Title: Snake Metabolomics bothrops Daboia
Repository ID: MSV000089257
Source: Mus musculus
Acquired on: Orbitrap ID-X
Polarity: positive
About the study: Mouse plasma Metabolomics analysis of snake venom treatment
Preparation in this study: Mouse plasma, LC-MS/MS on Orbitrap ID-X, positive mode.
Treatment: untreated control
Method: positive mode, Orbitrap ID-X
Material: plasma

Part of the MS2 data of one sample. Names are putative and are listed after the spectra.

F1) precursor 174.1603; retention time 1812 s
58.065 18 C3H8N+ (loss of C5H12N2O)
84.081 4
86.097 15 C5H12N+ (loss of C3H8N2O)
103.123 7 C5H15N2+ (loss of C3H5NO)
113.964 3
129.102 100 C6H13N2O+ (loss of C2H7N)
145.998 3
F2) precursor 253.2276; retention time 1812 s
81.070 5 C6H9+ (loss of C9H20N2O)
95.086 18 C7H11+ (loss of C8H18N2O)
109.102 9 C8H13+ (loss of C7H16N2O)
113.071 7 C5H9N2O+ (loss of C10H20)
140.107 11 C8H14NO+ (loss of C7H15N)
141.102 5 C7H13N2O+ (loss of C8H16)
155.118 9 C8H15N2O+ (loss of C7H14)
169.134 35 C9H17N2O+ (loss of C6H12)
210.222 15 C14H28N+ (loss of HNCO)
253.228 100 C15H29N2O+ precursor
F3) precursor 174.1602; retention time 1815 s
56.942 2
58.065 21 C3H8N+ (loss of C5H12N2O)
84.081 3
86.097 16 C5H12N+ (loss of C3H8N2O)
103.123 6 C5H15N2+ (loss of C3H5NO)
113.964 3
129.102 100 C6H13N2O+ (loss of C2H7N)
145.998 3
160.013 2
174.160 3 C8H20N3O+ precursor
F4) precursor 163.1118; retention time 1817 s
84.960 8
91.054 85 C7H7+ (loss of C4H8O)
93.070 10 C7H9+ (loss of C4H6O)
95.049 10 C6H7O+ (loss of C5H8)
105.045 8
119.049 74 C8H7O+ (loss of C3H8)
121.065 8 C8H9O+ (loss of C3H6)
134.073 70 C9H10O+•
134.959 6
163.112 100 C11H15O+ precursor
F5) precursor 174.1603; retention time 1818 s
51.940 2
58.065 21 C3H8N+ (loss of C5H12N2O)
84.081 4 C5H10N+ (loss of C3H10N2O)
86.097 16 C5H12N+ (loss of C3H8N2O)
103.123 5 C5H15N2+ (loss of C3H5NO)
113.964 3
117.966 2
129.102 100 C6H13N2O+ (loss of C2H7N)
160.014 2
174.160 2 C8H20N3O+ precursor
F6) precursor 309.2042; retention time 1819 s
69.070 4 C5H9+
81.070 2 C6H9+
95.086 2 C7H11+
105.070 2 C8H9+
111.042 4 C4H8NaO2+ (loss of C12H22O2)
111.117 2 C8H15+ (loss of C8H15NaO4)
137.060 2 C8H9O2+ (loss of C8H21NaO2)
165.127 2 C11H17O+ (loss of C5H13NaO3)
221.151 5 C12H22NaO2+ (loss of C4H8O2)
309.204 100 C16H30NaO4+ precursor
F7) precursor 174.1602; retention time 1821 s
58.065 15 C3H8N+ (loss of C5H12N2O)
84.081 4
86.097 17 C5H12N+ (loss of C3H8N2O)
103.123 6 C5H15N2+ (loss of C3H5NO)
113.964 4
129.102 100 C6H13N2O+ (loss of C2H7N)
131.982 2
145.998 3
160.013 2
174.160 3 C8H20N3O+ precursor
F8) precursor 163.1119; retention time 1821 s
58.943 6
84.960 10
91.054 89 C7H7+ (loss of C4H8O)
93.070 12 C7H9+ (loss of C4H6O)
95.049 11 C6H7O+ (loss of C5H8)
105.045 7
119.049 72 C8H7O+ (loss of C3H8)
134.073 75 C9H10O+•
134.959 7
163.112 100 C11H15O+ precursor
F9) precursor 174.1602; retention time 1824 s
58.065 16 C3H8N+ (loss of C5H12N2O)
84.081 4
86.097 15 C5H12N+ (loss of C3H8N2O)
103.123 7 C5H15N2+ (loss of C3H5NO)
113.964 3
129.102 100 C6H13N2O+ (loss of C2H7N)
145.998 2
160.014 2
174.160 3 C8H20N3O+ precursor
F10) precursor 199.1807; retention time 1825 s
55.054 34 C4H7+ (loss of C7H16N2O)
61.040 12
69.070 63 C5H9+ (loss of C6H14N2O)
72.045 13 C3H6NO+ (loss of C8H17N)
73.040 100 C2H5N2O+ (loss of C9H18)
74.097 52 C4H12N+ (loss of C7H11NO)
83.086 53 C6H11+ (loss of C5H12N2O)
100.076 16 C5H10NO+ (loss of C6H13N)
111.117 15 C8H15+ (loss of C3H8N2O)
199.181 34 C11H23N2O+ precursor
F11) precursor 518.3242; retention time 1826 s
86.097 25 C5H12N+
104.107 76 C5H14NO+
125.000 14 C2H6O4P+
184.073 100 C5H15NO4P+
500.313 9 C26H47NO6P+ (loss of H2O)
518.324 42 C26H49NO7P+ precursor
F12) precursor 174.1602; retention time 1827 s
56.942 2
58.065 18 C3H8N+ (loss of C5H12N2O)
84.081 4
86.097 17 C5H12N+ (loss of C3H8N2O)
103.123 6 C5H15N2+ (loss of C3H5NO)
113.964 2
129.102 100 C6H13N2O+ (loss of C2H7N)
174.160 4 C8H20N3O+ precursor
F13) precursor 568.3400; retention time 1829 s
86.097 16 C5H12N+
104.107 2
125.000 11 C2H6O4P+
184.073 100 C5H15NO4P+
568.346 5 C30H51NO7P+ precursor
F14) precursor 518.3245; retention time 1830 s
86.097 25 C5H12N+
104.107 76 C5H14NO+
125.000 14 C2H6O4P+
184.073 100 C5H15NO4P+
500.314 9 C26H47NO6P+ (loss of H2O)
518.324 38 C26H49NO7P+ precursor
F15) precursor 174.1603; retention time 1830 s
58.065 19 C3H8N+ (loss of C5H12N2O)
84.081 5 C5H10N+ (loss of C3H10N2O)
86.097 16 C5H12N+ (loss of C3H8N2O)
103.123 6 C5H15N2+ (loss of C3H5NO)
113.964 3
129.102 100 C6H13N2O+ (loss of C2H7N)
145.998 3
174.160 2 C8H20N3O+ precursor
F16) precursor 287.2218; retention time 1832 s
57.070 27 C4H9+
71.086 47 C5H11+
73.065 29 C4H9O+
83.049 31 C5H7O+
85.101 25 C6H13+
101.060 22 C5H9O2+ (loss of C11H22O2)
111.044 100 C6H7O2+ (loss of C10H24O2)
115.076 65 C6H11O2+ (loss of C10H20O2)
129.055 33 C6H9O3+ (loss of C10H22O)
143.070 55 C7H11O3+ (loss of C9H20O)
F17) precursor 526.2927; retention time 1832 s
79.054 12 C6H7+
81.070 10 C6H9+
91.054 14 C7H7+
93.070 14 C7H9+
95.086 8 C7H11+
104.107 8
105.070 8 C8H9+
107.086 5 C8H11+
119.086 7 C9H11+
385.274 100 C25H37O3+ (loss of C2H8NO4P)
F18) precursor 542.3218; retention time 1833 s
81.070 12 C6H9+
83.086 5 C6H11+
86.097 37 C5H12N+
95.086 11 C7H11+
109.101 5 C8H13+
146.982 100 C2H5NaO4P+
337.274 41 C21H37O3+
359.256 6 C21H36NaO3+ (loss of C5H14NO4P)
483.248 94 C23H41NaO7P+ (loss of C3H9N)
542.322 78 C26H50NNaO7P+ precursor
F19) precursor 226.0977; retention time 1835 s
77.039 9 C6H5+ phenyl
79.054 52 C6H7+ (loss of C7H5N3O)
92.050 5 C6H6N+ (loss of C7H6N2O)
95.049 21 C6H7O+ (loss of C7H5N3)
105.045 15 C6H5N2+ (loss of C7H7NO)
107.049 85 C7H7O+ (piece *c1cc(C)ccc1O)
120.056 88 C6H6N3+ (piece *n1nc2ccccc2n1)
154.065 5 C11H8N+ (loss of C2H4N2O)
183.068 18 C12H9NO+•
226.098 100 C13H12N3O+ precursor
F20) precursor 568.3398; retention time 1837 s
86.097 29 C5H12N+
104.107 80 C5H14NO+
125.000 15 C2H6O4P+
184.073 100 C5H15NO4P+
550.330 9 C30H49NO6P+ (loss of H2O)
568.340 43 C30H51NO7P+ precursor

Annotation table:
F1 (174.1603): Composition C8H20N3O+; not identified further.
Chance of each structure for C8H19N3O [M+H]+: 1-[3-(dimethylamino)propyl]-3-ethylurea, CCNC(=O)NCCCN(C)C, p=30% | 3-[3-(dimethylamino)propyl]-1,1-dimethylurea, CN(C)CCCNC(=O)N(C)C, p=3% | not listed, p=67%
F2 (253.2276): Ion formula probably C15H29N2O+. Estimated probability 0.56.
F3 (174.1602): Composition C8H20N3O+; not identified further. Estimated probability 0.98.
Chance of each structure for C8H19N3O [M+H]+: 1-[3-(dimethylamino)propyl]-3-ethylurea, CCNC(=O)NCCCN(C)C, p=30% | 3-[3-(dimethylamino)propyl]-1,1-dimethylurea, CN(C)CCCNC(=O)N(C)C, p=3% | not listed, p=67%
F4 (163.1118): Composition C11H15O+; not identified further.
Chance of each structure for C11H14O [M+H]+: 1-(4-propylphenyl)ethanone, CCCc1ccc(C(C)=O)cc1, p=47% | not listed, p=53%
F5 (174.1603): Composition C8H20N3O+; not identified further.
Chance of each structure for C8H19N3O [M+H]+: 1-[3-(dimethylamino)propyl]-3-ethylurea, CCNC(=O)NCCCN(C)C, p=30% | 3-[3-(dimethylamino)propyl]-1,1-dimethylurea, CN(C)CCCNC(=O)N(C)C, p=3% | not listed, p=67%
F6 (309.2042): Likely formula C16H30O4 ([M+Na]+, ion C16H30NaO4+).
Chance of each structure for C16H30O4 [M+Na]+: 2,2,4-Trimethyl-1,3-pentadienol diisobutyrate, CC(C)C(=O)OCC(C)(C)C(OC(=O)C(C)C)C(C)C, p=44% | 3-butanoyloxydodecanoic acid, CCCCCCCCCC(CC(=O)O)OC(=O)CCC, p=17% | (3-butanoyloxy-2,2,4-trimethylpentyl) butanoate, CCCC(=O)OCC(C)(C)C(OC(=O)CCC)C(C)C, p=5% | 12-butanoyloxydodecanoic acid, CCCC(=O)OCCCCCCCCCCCC(=O)O, p=4% | not listed, p=30%
F7 (174.1602): Composition C8H20N3O+; not identified further.
Chance of each structure for C8H19N3O [M+H]+: 1-[3-(dimethylamino)propyl]-3-ethylurea, CCNC(=O)NCCCN(C)C, p=30% | 3-[3-(dimethylamino)propyl]-1,1-dimethylurea, CN(C)CCCNC(=O)N(C)C, p=3% | not listed, p=67%
F8 (163.1119): Composition C11H15O+; not identified further. Estimated probability 1.00.
Chance of each structure for C11H14O [M+H]+: 1-(4-propylphenyl)ethanone, CCCc1ccc(C(C)=O)cc1, p=28% | not listed, p=72%
F9 (174.1602): Composition C8H20N3O+; not identified further.
Chance of each structure for C8H19N3O [M+H]+: 1-[3-(dimethylamino)propyl]-3-ethylurea, CCNC(=O)NCCCN(C)C, p=30% | 3-[3-(dimethylamino)propyl]-1,1-dimethylurea, CN(C)CCCNC(=O)N(C)C, p=3% | not listed, p=67%
F10 (199.1807): Composition C11H23N2O+; not identified further. Estimated probability 0.96.
Chance of each structure for C11H22N2O [M+H]+: 3-cyclohexyl-1,1-diethylurea, CCN(CC)C(=O)NC1CCCCC1, p=6% | 1-ethyl-3-[(2,2,3,3-tetramethylcyclopropyl)methyl]urea, CCNC(=O)NCC1C(C)(C)C1(C)C, p=4% | not listed, p=90%
F11 (518.3242): [M+H]+ of LPC 18:3, C26H48NO7P (rule-based lipid annotation). The chain is known only by its carbons and double bonds.
F12 (174.1602): Composition C8H20N3O+; not identified further. Estimated probability 0.98.
Chance of each structure for C8H19N3O [M+H]+: 1-[3-(dimethylamino)propyl]-3-ethylurea, CCNC(=O)NCCCN(C)C, p=30% | 3-[3-(dimethylamino)propyl]-1,1-dimethylurea, CN(C)CCCNC(=O)N(C)C, p=3% | not listed, p=67%
F13 (568.3400): [M+H]+ of LPC 22:6, C30H50NO7P (rule-based lipid annotation).
F14 (518.3245): Level 3: LPC 18:3 | C26H48NO7P | [M+H]+.
F15 (174.1603): Composition C8H20N3O+; not identified further.
Chance of each structure for C8H19N3O [M+H]+: 1-[3-(dimethylamino)propyl]-3-ethylurea, CCNC(=O)NCCCN(C)C, p=30% | 3-[3-(dimethylamino)propyl]-1,1-dimethylurea, CN(C)CCCNC(=O)N(C)C, p=3% | not listed, p=67%
F16 (287.2218): Likely formula C16H30O4 ([M+H]+, ion C16H31O4+).
Chance of each structure for C16H30O4 [M+H]+: 1-O-methyl 6-O-nonyl hexanedioate, CCCCCCCCCOC(=O)CCCCC(=O)OC, p=33% | 7-nonoxy-7-oxoheptanoic acid, CCCCCCCCCOC(=O)CCCCCC(=O)O, p=18% | not listed, p=49%
F17 (526.2927): Level 3: LPE 22:6 | C27H44NO7P | [M+H]+.
F18 (542.3218): Likely formula C26H50NO7P ([M+Na]+, ion C26H50NNaO7P+). Likely class: Glycerophospholipids. Estimated probability 0.98.
F19 (226.0977): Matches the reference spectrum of Drometrizole. Formula C13H11N3O, ion [M+H]+, structure Cc1ccc(O)c(-n2nc3ccccc3n2)c1.
F20 (568.3398): Fragments are those of a lysophosphatidylcholine. Mass fits LPC 22:6, C30H50NO7P, as [M+H]+. The chain is known only by its carbons and double bonds.
